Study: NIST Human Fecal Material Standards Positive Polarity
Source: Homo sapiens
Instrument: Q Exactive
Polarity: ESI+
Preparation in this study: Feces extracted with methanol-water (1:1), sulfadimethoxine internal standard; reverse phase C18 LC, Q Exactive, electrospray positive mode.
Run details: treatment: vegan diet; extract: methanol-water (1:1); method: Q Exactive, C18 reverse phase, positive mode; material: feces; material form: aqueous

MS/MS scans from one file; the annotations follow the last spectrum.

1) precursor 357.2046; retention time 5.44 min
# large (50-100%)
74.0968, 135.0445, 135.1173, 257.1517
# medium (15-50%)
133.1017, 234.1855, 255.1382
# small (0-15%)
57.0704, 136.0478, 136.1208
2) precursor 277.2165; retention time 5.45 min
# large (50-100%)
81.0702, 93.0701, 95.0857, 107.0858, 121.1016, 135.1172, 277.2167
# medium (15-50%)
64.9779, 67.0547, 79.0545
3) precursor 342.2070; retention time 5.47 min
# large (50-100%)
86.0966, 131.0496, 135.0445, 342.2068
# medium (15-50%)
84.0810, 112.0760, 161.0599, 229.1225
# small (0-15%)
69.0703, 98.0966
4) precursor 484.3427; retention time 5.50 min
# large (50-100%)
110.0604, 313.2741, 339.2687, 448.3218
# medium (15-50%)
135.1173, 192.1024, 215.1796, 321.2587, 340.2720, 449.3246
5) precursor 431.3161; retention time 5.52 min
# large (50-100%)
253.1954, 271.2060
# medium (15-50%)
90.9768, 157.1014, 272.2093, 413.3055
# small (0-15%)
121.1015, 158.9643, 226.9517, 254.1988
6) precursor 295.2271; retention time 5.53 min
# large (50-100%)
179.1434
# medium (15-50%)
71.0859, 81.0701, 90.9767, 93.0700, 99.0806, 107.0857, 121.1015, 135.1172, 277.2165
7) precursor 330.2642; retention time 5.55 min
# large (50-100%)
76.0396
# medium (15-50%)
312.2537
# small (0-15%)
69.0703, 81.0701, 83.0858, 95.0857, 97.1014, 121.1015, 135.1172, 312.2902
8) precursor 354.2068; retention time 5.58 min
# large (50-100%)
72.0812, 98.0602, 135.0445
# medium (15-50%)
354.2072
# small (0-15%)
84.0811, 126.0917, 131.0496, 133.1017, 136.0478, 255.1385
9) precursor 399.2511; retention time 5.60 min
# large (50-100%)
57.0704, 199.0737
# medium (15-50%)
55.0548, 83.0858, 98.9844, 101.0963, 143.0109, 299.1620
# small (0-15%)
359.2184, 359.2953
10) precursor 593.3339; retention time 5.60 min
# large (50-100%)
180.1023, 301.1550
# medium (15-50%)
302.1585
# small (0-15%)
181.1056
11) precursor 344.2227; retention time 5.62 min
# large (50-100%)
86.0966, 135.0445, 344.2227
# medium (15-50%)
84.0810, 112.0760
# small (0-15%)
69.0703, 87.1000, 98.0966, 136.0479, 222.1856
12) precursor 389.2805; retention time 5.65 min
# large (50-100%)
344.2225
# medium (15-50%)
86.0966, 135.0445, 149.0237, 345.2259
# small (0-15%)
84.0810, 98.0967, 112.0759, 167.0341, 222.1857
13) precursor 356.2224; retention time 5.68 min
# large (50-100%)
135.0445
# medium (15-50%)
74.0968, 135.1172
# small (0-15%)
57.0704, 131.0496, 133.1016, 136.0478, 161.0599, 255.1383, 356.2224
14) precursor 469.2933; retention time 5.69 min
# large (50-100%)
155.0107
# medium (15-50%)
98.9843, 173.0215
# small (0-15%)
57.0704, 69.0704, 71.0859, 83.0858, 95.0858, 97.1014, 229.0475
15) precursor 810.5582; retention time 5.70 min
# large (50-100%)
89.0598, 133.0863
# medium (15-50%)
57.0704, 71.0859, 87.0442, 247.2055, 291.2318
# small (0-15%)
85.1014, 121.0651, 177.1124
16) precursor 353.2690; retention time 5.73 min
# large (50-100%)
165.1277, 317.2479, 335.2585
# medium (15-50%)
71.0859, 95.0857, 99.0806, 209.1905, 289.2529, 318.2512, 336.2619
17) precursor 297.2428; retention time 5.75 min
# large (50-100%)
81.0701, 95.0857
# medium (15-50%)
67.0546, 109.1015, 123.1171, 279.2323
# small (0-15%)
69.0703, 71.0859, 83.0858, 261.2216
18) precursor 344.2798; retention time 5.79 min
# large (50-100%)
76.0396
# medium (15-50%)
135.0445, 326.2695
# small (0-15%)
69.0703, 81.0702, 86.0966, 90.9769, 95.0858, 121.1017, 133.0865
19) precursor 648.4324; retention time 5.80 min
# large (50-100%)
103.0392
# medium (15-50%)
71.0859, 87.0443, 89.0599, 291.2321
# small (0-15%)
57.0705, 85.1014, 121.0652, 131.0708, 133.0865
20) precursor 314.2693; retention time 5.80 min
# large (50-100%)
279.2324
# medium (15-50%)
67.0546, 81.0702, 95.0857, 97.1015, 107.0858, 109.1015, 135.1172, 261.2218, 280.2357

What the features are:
1 (357.2046): Likely formula C20H30O4 ([M+Na]+, ion C20H30NaO4+).
Fragment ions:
- 57.0704 = C4H9+
- 133.1017 = C10H13+
- 135.0445 = C8H7O2+
- 135.1173 = C10H15+
- 255.1382 = C17H19O2+
- 257.1517 = C15H22NaO2+
2 (277.2165): Ion formula C18H29O2+; adduct and structure open. May be an in-source fragment.
Fragment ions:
- 67.0547 = C5H7+
- 79.0545 = C6H7+
- 81.0702 = C6H9+
- 93.0701 = C7H9+
- 95.0857 = C7H11+
- 107.0858 = C8H11+
- 121.1016 = C9H13+
- 135.1172 = C10H15+
- 277.2167 = precursor
3 (342.2070): Neutral formula C21H27NO3 ([M+H]+); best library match Pipernonaline, SMILES C1Oc2ccc(C=CCCCCC=CC(=O)N3CCCCC3)cc2O1.
Fragment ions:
- 69.0703 = C5H9+
- 84.0810 = C5H10N+ tetrahydropyridinium (piperidine type)
- 86.0966 = C5H12N+ (*N1CCCCC1)
- 98.0966 = C6H12N+
- 112.0760 = C6H10NO+ (*C(=O)N1CCCCC1)
- 131.0496 = C9H7O+
- 135.0445 = C8H7O2+
- 161.0599 = C10H9O2+ (*CC=Cc1ccc2c(c1)OCO2)
- 229.1225 = C15H17O2+ (*C=CCCCCC=Cc1ccc2c(c1)OCO2)
- 342.2068 = precursor
4 (484.3427): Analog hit: Phe-DCA | CC(CCC(=O)NC(Cc1ccccc1)C(=O)O)C1CCC2C3CCC4CC(O)CCC4(C)C3CC(O)C12C | [M+H]+ | delta -56.0262 | -C3H4O. Likely C30H45NO4, observed as [M+H]+. The scaffold is a hypothesis.
Fragment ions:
- 110.0604 = C6H8NO+
- 135.1173 = C10H15+
- 192.1024 = C11H14NO2+
- 215.1796 = C16H23+
- 321.2587 = C24H33+
- 339.2687 = C24H35O+
- 448.3218 = C30H42NO2+
5 (431.3161): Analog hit: diosgenin | CC1CCC2(OC1)OC1CC3C4CC=C5CC(O)CCC5(C)C4CCC3(C)C1C2C | [M+H]+ | delta +15.9949 | +O. Formula C27H42O4, [M+H]+. Treat the relationship as a lead only.
Fragment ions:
- 121.1015 = C9H13+
- 157.1014 = C12H13+
- 253.1954 = C19H25+
- 271.2060 = C19H27O+
6 (295.2271): [M+H]+ of FA 18:3;O, C18H30O3; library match, given at the level the spectrum supports. The places of the oxygens and of any double bond are not determined.
Fragment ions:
- 71.0859 = C5H11+
- 81.0701 = C6H9+
- 93.0700 = C7H9+
- 99.0806 = C6H11O+
- 107.0857 = C8H11+
- 121.1015 = C9H13+
- 135.1172 = C10H15+
- 179.1434 = C12H19O+
- 277.2165 = C18H29O2+
7 (330.2642): C18H35NO4, seen as [M+H]+. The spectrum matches 3-hydroxyhexadecanoyl glycine, CCCCCCCCCCCCCC(O)CC(=O)NCC(=O)O (MSI level 2). Chain isomers are possible.
Fragment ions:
- 69.0703 = C5H9+
- 76.0396 = C2H6NO2+
- 81.0701 = C6H9+
- 83.0858 = C6H11+
- 95.0857 = C7H11+
- 97.1014 = C7H13+
- 121.1015 = C9H13+
- 135.1172 = C10H15+
- 312.2537 = C18H34NO3+
8 (354.2068): Ion formula C22H28NO3+; adduct and structure open. Class: Benzodioxoles.
Fragment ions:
- 72.0812 = C4H10N+
- 84.0811 = C5H10N+
- 98.0602 = C5H8NO+
- 126.0917 = C7H12NO+
- 131.0496 = C9H7O+
- 133.1017 = C10H13+
- 135.0445 = C8H7O2+
- 255.1385 = C17H19O2+
- 354.2072 = precursor
9 (399.2511): C18H39O7P, seen as [M+H]+; assigned to Tri(butoxyethyl)phosphate, CCCCOCCOP(=O)(OCCOCCCC)OCCOCCCC. Class: Organic phosphoric acids and derivatives.
Ranked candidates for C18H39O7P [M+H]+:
- Tri(butoxyethyl)phosphate, CCCCOCCOP(=O)(OCCOCCCC)OCCOCCCC: 94%
- not listed: 6%
Fragment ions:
- 55.0548 = C4H7+
- 57.0704 = C4H9+ (*CCCC)
- 83.0858 = C6H11+
- 98.9844 = H4O4P+
- 101.0963 = C6H13O+ (*CCOCCCC)
- 143.0109 = C2H8O5P+
- 199.0737 = C6H16O5P+
- 299.1620 = C12H28O6P+ (*OP(=O)(OCCOCCCC)OCCOCCCC)
10 (593.3339): Ion formula C33H45N4O6+; adduct and structure open.
Fragment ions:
- 180.1023 = C10H14NO2+
- 301.1550 = C17H21N2O3+
11 (344.2227): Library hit: Piperolein B; C21H29NO3; [M+H]+; O=C(CCCCCCC=Cc1ccc2c(c1)OCO2)N1CCCCC1. Co-elutes with 12, which gives this ion as a fragment: possibly formed in the source.
Fragment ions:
- 69.0703 = C5H9+
- 84.0810 = C5H10N+ tetrahydropyridinium (piperidine type)
- 86.0966 = C5H12N+ (*N1CCCCC1)
- 98.0966 = C6H12N+
- 112.0760 = C6H10NO+ (*C(=O)N1CCCCC1)
- 135.0445 = C8H7O2+
- 222.1856 = C14H24NO+ (*C=CCCCCCCC(=O)N1CCCCC1)
- 344.2227 = precursor
12 (389.2805): Likely formula C23H33NO3 ([M+NH4]+, ion C23H37N2O3+). Class: Benzodioxoles.
Ranked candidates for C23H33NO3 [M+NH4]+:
- 11-(1,3-benzodioxol-5-yl)-1-piperidin-1-ylundec-10-en-1-one, O=C(CCCCCCCCC=Cc1ccc2c(c1)OCO2)N1CCCCC1 (in silico): 21%
- not listed: 79%
Fragment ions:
- 84.0810 = C5H10N+
- 86.0966 = C5H12N+
- 98.0967 = C6H12N+
- 112.0759 = C6H10NO+
- 135.0445 = C8H7O2+
- 149.0237 = C8H5O3+
- 222.1857 = C14H24NO+
- 344.2225 = C21H30NO3+
13 (356.2224): Ion formula C22H30NO3+; adduct and structure open.
Fragment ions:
- 57.0704 = C4H9+
- 74.0968 = C4H12N+
- 131.0496 = C9H7O+
- 133.1016 = C10H13+
- 135.0445 = C8H7O2+
- 135.1172 = C10H15+
- 161.0599 = C10H9O2+
- 255.1383 = C17H19O2+
- 356.2224 = precursor
14 (469.2933): Lipid LPG O-16:1 (C22H45O8P, [M+H]+); chains and positions are not fixed.
Fragment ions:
- 57.0704 = C4H9+
- 69.0704 = C5H9+
- 71.0859 = C5H11+
- 83.0858 = C6H11+
- 95.0858 = C7H11+
- 97.1014 = C7H13+
- 98.9843 = H4O4P+
- 155.0107 = C3H8O5P+
- 173.0215 = C3H10O6P+
- 229.0475 = C6H14O7P+
15 (810.5582): Likely formula C41H76O14 ([M+NH4]+, ion C41H80NO14+).
Ranked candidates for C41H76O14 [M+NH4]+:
- CCCCCCCCCc1ccc(OCCOCCOCCOCCOCCOCCOCCOCCOCCOCCOCCOCCOCCO)cc1: 46%
- CCCCCCC(C)(C)c1ccc(OCCOCCOCCOCCOCCOCCOCCOCCOCCOCCOCCOCCOCCO)cc1: 7%
- CCC(C)CCC(CC)c1ccc(OCCOCCOCCOCCOCCOCCOCCOCCOCCOCCOCCOCCOCCO)cc1: 5%
- CCCCCC(C)(CC)c1ccc(OCCOCCOCCOCCOCCOCCOCCOCCOCCOCCOCCOCCOCCO)cc1: 4%
- not listed: 38%
Fragment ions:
- 57.0704 = C4H9+
- 71.0859 = C5H11+
- 85.1014 = C6H13+
- 87.0442 = C4H7O2+
- 89.0598 = C4H9O2+
- 121.0651 = C8H9O+
- 133.0863 = C6H13O3+
- 177.1124 = C8H17O4+
- 247.2055 = C17H27O+
- 291.2318 = C19H31O2+
16 (353.2690): Likely formula C21H36O4 ([M+H]+, ion C21H37O4+).
Fragment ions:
- 71.0859 = C5H11+
- 95.0857 = C7H11+
- 99.0806 = C6H11O+
- 165.1277 = C11H17O+
- 209.1905 = C14H25O+
- 289.2529 = C20H33O+
- 317.2479 = C21H33O2+
- 335.2585 = C21H35O3+
17 (297.2428): Ion formula C18H33O3+; adduct and structure open.
Fragment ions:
- 67.0546 = C5H7+
- 69.0703 = C5H9+
- 71.0859 = C5H11+
- 81.0701 = C6H9+
- 83.0858 = C6H11+
- 95.0857 = C7H11+
- 109.1015 = C8H13+
- 123.1171 = C9H15+
- 261.2216 = C18H29O+
- 279.2323 = C18H31O2+
18 (344.2798): Ion formula C19H38NO4+; adduct and structure open.
Fragment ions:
- 69.0703 = C5H9+
- 76.0396 = C2H6NO2+
- 81.0702 = C6H9+
- 86.0966 = C5H12N+
- 95.0858 = C7H11+
- 121.1017 = C9H13+
- 135.0445 = C8H7O2+
- 326.2695 = C19H36NO3+
19 (648.4324): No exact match. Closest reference: Nonoxynol-9, CCCCCCCCCc1ccc(OCCOCCOCCOCCOCCOCCOCCOCCOCCO)cc1 ([M+NH4]+ 634.4525), shifted by +13.9793 (+O -H2). Likely C33H58O11, observed as [M+NH4]+. The scaffold is a hypothesis.
Fragment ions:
- 57.0705 = C4H9+
- 71.0859 = C5H11+
- 85.1014 = C6H13+
- 87.0443 = C4H7O2+
- 89.0599 = C4H9O2+
- 103.0392 = C4H7O3+
- 121.0652 = C8H9O+
- 131.0708 = C6H11O3+
- 133.0865 = C6H13O3+
- 291.2321 = C19H31O2+
20 (314.2693): Ion formula C18H36NO3+; adduct and structure open.
Fragment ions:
- 67.0546 = C5H7+
- 81.0702 = C6H9+
- 95.0857 = C7H11+
- 97.1015 = C7H13+
- 107.0858 = C8H11+
- 109.1015 = C8H13+
- 135.1172 = C10H15+
- 261.2218 = C18H29O+
- 279.2324 = C18H31O2+
